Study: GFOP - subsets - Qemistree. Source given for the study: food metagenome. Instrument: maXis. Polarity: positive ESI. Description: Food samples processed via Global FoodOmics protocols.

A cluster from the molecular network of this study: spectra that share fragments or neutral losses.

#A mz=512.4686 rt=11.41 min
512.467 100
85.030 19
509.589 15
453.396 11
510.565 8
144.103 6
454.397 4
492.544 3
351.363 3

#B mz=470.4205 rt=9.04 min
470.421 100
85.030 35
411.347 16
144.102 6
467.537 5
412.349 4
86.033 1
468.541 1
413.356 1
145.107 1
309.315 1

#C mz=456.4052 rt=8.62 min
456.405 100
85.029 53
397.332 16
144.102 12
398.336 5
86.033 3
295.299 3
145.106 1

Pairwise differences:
A vs B: delta m/z 42.048, +C3H6
B vs C: delta m/z 14.015, +CH2

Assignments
A: [M+H]+ of CAR 24:0, C31H61NO4 (rule-based lipid annotation).
B: Level 3: CAR 21:0 | C28H55NO4 | [M+H]+.
C: CAR 20:0, C27H53NO4, [M+H]+; acylcarnitine by its class-specific fragments.
